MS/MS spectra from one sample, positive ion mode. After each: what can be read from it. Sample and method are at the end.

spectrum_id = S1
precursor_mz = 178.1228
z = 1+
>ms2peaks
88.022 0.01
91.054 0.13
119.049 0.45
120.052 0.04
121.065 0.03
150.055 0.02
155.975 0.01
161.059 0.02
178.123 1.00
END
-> Ion formula C11H16NO+; adduct and structure open. Estimated probability 1.00. Elutes at 2.1 min.
Peak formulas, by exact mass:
178.123 = precursor
121.065 = C8H9O+ (C3H7N lost)
119.049 = C8H7O+ (C3H9N lost)
91.054 = C7H7+ (C4H9NO lost)

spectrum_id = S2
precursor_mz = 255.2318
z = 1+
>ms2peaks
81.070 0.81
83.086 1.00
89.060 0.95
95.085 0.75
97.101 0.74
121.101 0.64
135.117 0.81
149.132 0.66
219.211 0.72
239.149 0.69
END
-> Ion formula C16H31O2+; adduct and structure open. Estimated probability 1.00. Elutes at 2.1 min.
Peak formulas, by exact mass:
219.211 = C16H27+ (2 H2O lost)
135.117 = C10H15+
97.101 = C7H13+
95.085 = C7H11+
83.086 = C6H11+
81.070 = C6H9+

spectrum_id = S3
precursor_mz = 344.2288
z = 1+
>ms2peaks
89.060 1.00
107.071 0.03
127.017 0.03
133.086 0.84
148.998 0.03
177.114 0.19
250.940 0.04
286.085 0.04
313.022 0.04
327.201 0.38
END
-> Best structure, with high confidence: heptaethylene glycol, OCCOCCOCCOCCOCCOCCOCCO (C14H30O8, [M+NH4]+). Estimated probability 0.95. Elutes at 2.2 min.
Peak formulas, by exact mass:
327.201 = C14H31O8+ (NH3 lost)
177.114 = C11H15NO+•
133.086 = C6H13O3+ (piece *CCOCCOCCO)
89.060 = C4H9O2+ (piece *CCOCCO)
Structure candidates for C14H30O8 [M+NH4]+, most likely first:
heptaethylene glycol, OCCOCCOCCOCCOCCOCCOCCO, p=0.95
something else, p=0.05

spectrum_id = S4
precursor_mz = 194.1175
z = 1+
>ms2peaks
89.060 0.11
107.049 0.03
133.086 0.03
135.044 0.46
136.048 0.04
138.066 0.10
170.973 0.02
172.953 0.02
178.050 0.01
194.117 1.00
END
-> Ion formula C11H16NO2+; adduct and structure open. Estimated probability 0.99. Elutes at 2.1 min.
Peak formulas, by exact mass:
194.117 = precursor
135.044 = C8H7O2+ (C3H9N lost)
107.049 = C7H7O+ (C4H9NO lost)

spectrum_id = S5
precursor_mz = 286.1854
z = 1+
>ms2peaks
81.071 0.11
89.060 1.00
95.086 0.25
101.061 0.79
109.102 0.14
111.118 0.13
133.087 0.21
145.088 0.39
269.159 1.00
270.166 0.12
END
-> Ion formula C11H28NO7+; adduct and structure open. Estimated probability 1.00. Elutes at 2.1 min.
Peak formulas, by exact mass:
269.159 = C11H25O7+ (NH3 lost)
111.118 = C8H15+
109.102 = C8H13+
95.086 = C7H11+
89.060 = C4H9O2+
81.071 = C6H9+

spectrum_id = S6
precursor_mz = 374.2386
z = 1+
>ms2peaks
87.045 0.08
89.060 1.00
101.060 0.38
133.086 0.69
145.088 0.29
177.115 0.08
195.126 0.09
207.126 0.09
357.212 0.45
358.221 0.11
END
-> Ion formula C15H36NO9+; adduct and structure open. Estimated probability 1.00. Elutes at 2.2 min.
Peak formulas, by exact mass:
357.212 = C15H33O9+ (NH3 lost)
133.086 = C6H13O3+
101.060 = C5H9O2+
89.060 = C4H9O2+
87.045 = C4H7O2+

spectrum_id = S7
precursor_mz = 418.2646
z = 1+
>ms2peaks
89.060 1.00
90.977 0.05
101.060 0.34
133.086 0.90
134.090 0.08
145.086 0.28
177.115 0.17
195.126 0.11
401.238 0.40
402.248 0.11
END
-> C17H40NO10+; most likely C17H36O10 as [M+NH4]+. No structure assigned. Likely class: Glycerolipids. Estimated probability 0.98. Elutes at 2.2 min.
Peak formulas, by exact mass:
401.238 = C17H37O10+ (NH3 lost)
195.126 = C11H17NO2+•
177.115 = C11H15NO+•
145.086 = C7H13O3+
133.086 = C6H13O3+
101.060 = C5H9O2+
89.060 = C4H9O2+
Structure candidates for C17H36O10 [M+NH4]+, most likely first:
OCCOCCOCCOCCOCCOCC(O)COCCOCCO (in silico), p=0.08
OCCOCCOCCOCCOCC(O)COCCOCCOCCO (in silico), p=0.07
something else, p=0.85

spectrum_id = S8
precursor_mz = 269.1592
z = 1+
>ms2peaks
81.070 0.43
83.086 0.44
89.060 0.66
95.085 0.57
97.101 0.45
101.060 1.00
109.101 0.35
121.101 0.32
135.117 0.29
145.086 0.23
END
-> Ion formula C11H25O7+; adduct and structure open. Another ion of the same compound would help confirm this. Estimated probability 0.95. Elutes at 2.0 min.
Peak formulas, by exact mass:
145.086 = C7H13O3+
135.117 = C10H15+
109.101 = C8H13+
101.060 = C5H9O2+
97.101 = C7H13+
95.085 = C7H11+
89.060 = C4H9O2+
83.086 = C6H11+
81.070 = C6H9+

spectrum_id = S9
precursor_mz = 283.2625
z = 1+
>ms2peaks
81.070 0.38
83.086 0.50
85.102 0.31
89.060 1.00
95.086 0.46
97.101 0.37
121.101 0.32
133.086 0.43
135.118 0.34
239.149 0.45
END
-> Ion formula C18H35O2+; adduct and structure open. Estimated probability 1.00. Elutes at 2.2 min.
Peak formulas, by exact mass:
97.101 = C7H13+
95.086 = C7H11+
85.102 = C6H13+
83.086 = C6H11+
81.070 = C6H9+

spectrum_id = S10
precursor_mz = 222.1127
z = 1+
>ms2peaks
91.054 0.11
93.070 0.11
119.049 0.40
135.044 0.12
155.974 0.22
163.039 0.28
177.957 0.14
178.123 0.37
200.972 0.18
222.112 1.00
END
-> Ion formula C12H16NO3+; adduct and structure open. Estimated probability 0.96. Elutes at 2.2 min.
Peak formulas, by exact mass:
222.112 = precursor
178.123 = C11H16NO+ (CO2 lost)
163.039 = C9H7O3+ (C3H9N lost)
135.044 = C8H7O2+ (C4H9NO lost)
119.049 = C8H7O+
93.070 = C7H9+
91.054 = C7H7+

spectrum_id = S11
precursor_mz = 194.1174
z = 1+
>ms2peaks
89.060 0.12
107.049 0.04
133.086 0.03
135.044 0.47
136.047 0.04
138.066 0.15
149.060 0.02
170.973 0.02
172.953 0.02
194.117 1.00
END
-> Ion formula C11H16NO2+; adduct and structure open. Estimated probability 0.99. Elutes at 2.2 min.
Peak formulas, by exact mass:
194.117 = precursor
135.044 = C8H7O2+ (C3H9N lost)
107.049 = C7H7O+ (C4H9NO lost)

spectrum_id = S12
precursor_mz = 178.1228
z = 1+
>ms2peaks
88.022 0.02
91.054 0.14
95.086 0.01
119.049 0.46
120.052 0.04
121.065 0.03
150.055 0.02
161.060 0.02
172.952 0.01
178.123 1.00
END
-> Ion formula C11H16NO+; adduct and structure open. Estimated probability 1.00. Elutes at 2.2 min.
Peak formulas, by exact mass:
178.123 = precursor
121.065 = C8H9O+ (C3H7N lost)
119.049 = C8H7O+ (C3H9N lost)
91.054 = C7H7+ (C4H9NO lost)

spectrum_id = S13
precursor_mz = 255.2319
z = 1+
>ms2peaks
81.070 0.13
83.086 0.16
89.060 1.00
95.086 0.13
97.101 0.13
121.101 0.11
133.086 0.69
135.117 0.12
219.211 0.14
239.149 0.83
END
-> Ion formula C16H31O2+; adduct and structure open. Estimated probability 1.00. Elutes at 2.2 min.
Peak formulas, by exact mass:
219.211 = C16H27+ (2 H2O lost)
135.117 = C10H15+
97.101 = C7H13+
95.086 = C7H11+
83.086 = C6H11+
81.070 = C6H9+

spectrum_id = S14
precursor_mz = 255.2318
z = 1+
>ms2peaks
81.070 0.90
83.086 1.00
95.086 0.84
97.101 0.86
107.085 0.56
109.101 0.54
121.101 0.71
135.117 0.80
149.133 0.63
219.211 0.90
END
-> Ion formula C16H31O2+; adduct and structure open. Estimated probability 1.00. Elutes at 2.0 min.
Peak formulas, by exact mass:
219.211 = C16H27+ (2 H2O lost)
135.117 = C10H15+
109.101 = C8H13+
107.085 = C8H11+
97.101 = C7H13+
95.086 = C7H11+
83.086 = C6H11+
81.070 = C6H9+

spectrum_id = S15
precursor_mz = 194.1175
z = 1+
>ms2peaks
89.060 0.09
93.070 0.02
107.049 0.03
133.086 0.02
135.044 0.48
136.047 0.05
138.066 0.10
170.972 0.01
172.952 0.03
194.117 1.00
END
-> Ion formula C11H16NO2+; adduct and structure open. Estimated probability 0.99. Elutes at 2.0 min.
Peak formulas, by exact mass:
194.117 = precursor
135.044 = C8H7O2+ (C3H9N lost)
107.049 = C7H7O+ (C4H9NO lost)
93.070 = C7H9+

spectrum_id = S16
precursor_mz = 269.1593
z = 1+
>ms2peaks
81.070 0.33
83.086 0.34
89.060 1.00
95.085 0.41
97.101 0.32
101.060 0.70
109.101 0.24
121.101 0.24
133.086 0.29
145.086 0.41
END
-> Ion formula C11H25O7+; adduct and structure open. Another ion of the same compound would help confirm this. Estimated probability 0.96. Elutes at 2.1 min.
Peak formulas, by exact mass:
145.086 = C7H13O3+
133.086 = C6H13O3+
109.101 = C8H13+
101.060 = C5H9O2+
97.101 = C7H13+
95.085 = C7H11+
89.060 = C4H9O2+
83.086 = C6H11+
81.070 = C6H9+

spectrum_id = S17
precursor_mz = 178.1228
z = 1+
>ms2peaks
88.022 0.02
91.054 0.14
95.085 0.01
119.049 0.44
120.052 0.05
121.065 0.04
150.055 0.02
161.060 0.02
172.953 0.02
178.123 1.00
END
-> Ion formula C11H16NO+; adduct and structure open. Estimated probability 1.00. Elutes at 2.0 min.
Peak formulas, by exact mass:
178.123 = precursor
121.065 = C8H9O+ (C3H7N lost)
119.049 = C8H7O+ (C3H9N lost)
91.054 = C7H7+ (C4H9NO lost)

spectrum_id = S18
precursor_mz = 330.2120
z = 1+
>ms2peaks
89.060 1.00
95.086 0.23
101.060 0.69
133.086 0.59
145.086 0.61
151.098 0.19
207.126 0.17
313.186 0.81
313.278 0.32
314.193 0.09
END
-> C13H32NO8+; most likely C13H28O8 as [M+NH4]+. No structure assigned. Estimated probability 0.98. Elutes at 2.2 min.
Peak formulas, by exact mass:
313.186 = C13H29O8+ (NH3 lost)
151.098 = C9H13NO+•
145.086 = C7H13O3+
133.086 = C6H13O3+
101.060 = C5H9O2+
95.086 = C7H11+
89.060 = C4H9O2+
Structure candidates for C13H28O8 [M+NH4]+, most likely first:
OCCOCCOCCOCC(O)COCCOCCO (in silico), p=0.15
pentaerythritol ethoxylate (3/4 EO/OH), OCCOCC(COCCO)(COCCO)COCCO, p=0.04
something else, p=0.81

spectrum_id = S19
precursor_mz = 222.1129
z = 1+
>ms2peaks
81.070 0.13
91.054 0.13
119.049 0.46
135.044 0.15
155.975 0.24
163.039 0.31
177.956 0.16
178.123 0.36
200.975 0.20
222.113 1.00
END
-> Ion formula C12H16NO3+; adduct and structure open. Estimated probability 0.96. Elutes at 2.0 min.
Peak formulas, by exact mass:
222.113 = precursor
178.123 = C11H16NO+ (CO2 lost)
163.039 = C9H7O3+ (C3H9N lost)
135.044 = C8H7O2+ (C4H9NO lost)
119.049 = C8H7O+
91.054 = C7H7+
81.070 = C6H9+

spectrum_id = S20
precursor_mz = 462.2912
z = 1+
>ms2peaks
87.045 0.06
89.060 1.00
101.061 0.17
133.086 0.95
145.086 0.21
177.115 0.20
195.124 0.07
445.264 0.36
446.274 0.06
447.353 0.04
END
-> C19H44NO11+; most likely C19H40O11 as [M+NH4]+. No structure assigned. Likely class: Glycerolipids. Estimated probability 0.97. Elutes at 2.2 min.
Peak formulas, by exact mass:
445.264 = C19H41O11+ (NH3 lost)
177.115 = C11H15NO+•
145.086 = C7H13O3+
133.086 = C6H13O3+
101.061 = C5H9O2+
89.060 = C4H9O2+
87.045 = C4H7O2+
Structure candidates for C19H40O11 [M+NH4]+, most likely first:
OCCOCCOCCOCCOCC(O)COCCOCCOCCOCCO (in silico), p=0.14
OCCOCCOCCOCCOCCOCCOCCOCCOCC(O)CO (in silico), p=0.03
something else, p=0.83

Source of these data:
The study covers: Homo sapiens, Propionibacterium acnes
MS platform: Q Exactive
Preparation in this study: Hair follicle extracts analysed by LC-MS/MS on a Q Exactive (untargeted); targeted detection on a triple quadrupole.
Data set: hair follicles propimycin detection
